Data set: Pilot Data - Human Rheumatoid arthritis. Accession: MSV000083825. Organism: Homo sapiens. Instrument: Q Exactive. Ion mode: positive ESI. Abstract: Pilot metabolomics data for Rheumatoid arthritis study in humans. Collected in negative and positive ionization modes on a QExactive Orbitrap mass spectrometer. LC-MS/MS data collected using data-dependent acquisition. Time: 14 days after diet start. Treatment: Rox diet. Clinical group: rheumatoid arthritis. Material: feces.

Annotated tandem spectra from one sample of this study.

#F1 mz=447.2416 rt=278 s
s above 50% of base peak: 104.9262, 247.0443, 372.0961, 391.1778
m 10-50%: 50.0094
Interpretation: Not annotated.

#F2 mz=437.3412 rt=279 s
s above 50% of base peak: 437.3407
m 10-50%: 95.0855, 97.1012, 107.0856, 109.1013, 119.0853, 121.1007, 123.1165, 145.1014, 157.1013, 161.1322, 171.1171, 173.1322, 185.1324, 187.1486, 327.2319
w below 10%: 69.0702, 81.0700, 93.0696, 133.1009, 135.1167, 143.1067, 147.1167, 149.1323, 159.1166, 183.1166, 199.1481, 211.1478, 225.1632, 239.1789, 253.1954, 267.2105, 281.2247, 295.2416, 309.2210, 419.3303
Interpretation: The ion is C30H45O2+. Confidence 1.00.
Peak formulas, by exact mass: 69.0702 C5H9+ | 81.0700 C6H9+ | 93.0696 C7H9+ | 95.0855 C7H11+ | 97.1012 C7H13+ | 107.0856 C8H11+ | 109.1013 C8H13+ | 119.0853 C9H11+ | 121.1007 C9H13+ | 123.1165 C9H15+ | 133.1009 C10H13+ | 135.1167 C10H15+ | 143.1067 C8H15O2+ | 145.1014 C11H13+ | 147.1167 C11H15+ | 149.1323 C11H17+ | 157.1013 C12H13+ | 159.1166 C12H15+ | 161.1322 C12H17+ | 171.1171 C13H15+ | 173.1322 C13H17+ | 183.1166 C14H15+ | 185.1324 C14H17+ | 187.1486 C14H19+ | 199.1481 C15H19+ | 211.1478 C16H19+ | 225.1632 C17H21+ | 239.1789 C18H23+ | 253.1954 C19H25+ | 267.2105 C20H27+ | 295.2416 C22H31+ | 309.2210 C22H29O+ | 327.2319 C22H31O2+ | 419.3303 C30H43O+ (loss of H2O) | 437.3407 C30H45O2+ (precursor)

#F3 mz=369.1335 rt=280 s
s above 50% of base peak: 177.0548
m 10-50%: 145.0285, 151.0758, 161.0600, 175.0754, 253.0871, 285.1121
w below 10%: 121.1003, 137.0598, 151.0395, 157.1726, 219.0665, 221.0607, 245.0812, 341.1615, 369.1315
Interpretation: Level 2: curcumin | C21H20O6 | [M+H]+ | O(C)c1cc(C=CC(=O)CC(=O)C=Cc2ccc(O)c(OC)c2)ccc1O The isomer COc1cc(C=CC(=O)C=C(O)C=Cc2ccc(O)c(OC)c2)ccc1O fits about as well. Compound class: Diarylheptanoids.
Peak formulas, by exact mass: 137.0598 C8H9O2+ | 145.0285 C9H5O2+ | 151.0395 C8H7O3+ | 151.0758 C9H11O2+ | 161.0600 C10H9O2+ | 175.0754 C11H11O2+ | 177.0548 C10H9O3+ | 221.0607 C15H9O2+ | 245.0812 C14H13O4+ | 285.1121 C17H17O4+ (loss of C4H4O2) | 369.1315 C21H21O6+ (precursor)

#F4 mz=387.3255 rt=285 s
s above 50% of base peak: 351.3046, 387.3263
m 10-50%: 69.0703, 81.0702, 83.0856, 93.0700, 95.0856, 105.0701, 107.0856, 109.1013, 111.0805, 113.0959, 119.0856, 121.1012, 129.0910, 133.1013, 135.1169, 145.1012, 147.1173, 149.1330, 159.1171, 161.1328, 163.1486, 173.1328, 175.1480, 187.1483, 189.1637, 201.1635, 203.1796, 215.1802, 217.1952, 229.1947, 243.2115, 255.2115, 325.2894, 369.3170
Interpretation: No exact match. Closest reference: 24(S)-hydroxycholesterol, CC(C)C(O)CCC(C)C1CCC2C3CC=C4CC(O)CCC4(C)C3CCC12C ([M+H-H2O]+ 385.3465), shifted by +1.9793 (+O -CH2). (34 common, 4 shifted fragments) Ion formula C26H43O2+. The link is tentative.
Peak formulas, by exact mass: 69.0703 C5H9+ | 81.0702 C6H9+ | 83.0856 C6H11+ | 93.0700 C7H9+ | 95.0856 C7H11+ | 105.0701 C8H9+ | 107.0856 C8H11+ | 109.1013 C8H13+ | 111.0805 C7H11O+ | 113.0959 C7H13O+ | 119.0856 C9H11+ | 121.1012 C9H13+ | 129.0910 C7H13O2+ | 133.1013 C10H13+ | 135.1169 C10H15+ | 145.1012 C11H13+ | 147.1173 C11H15+ | 149.1330 C11H17+ | 159.1171 C12H15+ | 161.1328 C12H17+ | 163.1486 C12H19+ | 173.1328 C13H17+ | 175.1480 C13H19+ | 187.1483 C14H19+ | 189.1637 C14H21+ | 201.1635 C15H21+ | 203.1796 C15H23+ | 215.1802 C16H23+ | 217.1952 C16H25+ | 229.1947 C17H25+ | 255.2115 C19H27+ | 387.3263 C26H43O2+ (precursor)

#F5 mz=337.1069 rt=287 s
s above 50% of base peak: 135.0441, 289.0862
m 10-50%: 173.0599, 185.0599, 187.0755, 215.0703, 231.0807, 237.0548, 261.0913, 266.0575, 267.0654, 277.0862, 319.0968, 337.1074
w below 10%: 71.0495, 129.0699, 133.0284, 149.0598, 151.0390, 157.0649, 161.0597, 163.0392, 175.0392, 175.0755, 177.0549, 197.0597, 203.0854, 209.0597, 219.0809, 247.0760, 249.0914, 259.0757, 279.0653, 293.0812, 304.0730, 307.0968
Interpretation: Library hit: Sesamin; C20H18O6; [M+H-H2O]+; c1cc2c(cc1C1OCC3C(c4ccc5c(c4)OCO5)OCC13)OCO2. Class: Lignans, neolignans and related compounds / Furanoid lignans.
Peak formulas, by exact mass: 71.0495 C4H7O+ | 129.0699 C10H9+ | 133.0284 C8H5O2+ | 135.0441 C8H7O2+ | 149.0598 C9H9O2+ | 151.0390 C8H7O3+ | 157.0649 C11H9O+ | 161.0597 C10H9O2+ | 163.0392 C9H7O3+ | 173.0599 C11H9O2+ | 175.0392 C10H7O3+ | 175.0755 C11H11O2+ | 177.0549 C10H9O3+ | 185.0599 C12H9O2+ | 187.0755 C12H11O2+ | 197.0597 C13H9O2+ | 203.0854 C16H11+ | 209.0597 C14H9O2+ | 215.0703 C13H11O3+ | 219.0809 C16H11O+ | 231.0807 C17H11O+ | 237.0548 C15H9O3+ | 247.0760 C17H11O2+ (loss of C3H6O3) | 249.0914 C17H13O2+ (loss of C3H4O3) | 259.0757 C18H11O2+ (loss of C2H6O3) | 261.0913 C18H13O2+ (loss of C2H4O3) | 266.0575 C16H10O4+• | 267.0654 C16H11O4+ (loss of C4H6O) | 277.0862 C18H13O3+ (loss of C2H4O2) | 279.0653 C17H11O4+ (loss of C3H6O) | 289.0862 C19H13O3+ (loss of CH4O2) | 293.0812 C18H13O4+ (loss of C2H4O) | 307.0968 C19H15O4+ (loss of CH2O) | 319.0968 C20H15O4+ (loss of H2O) | 337.1074 C20H17O5+ (precursor)
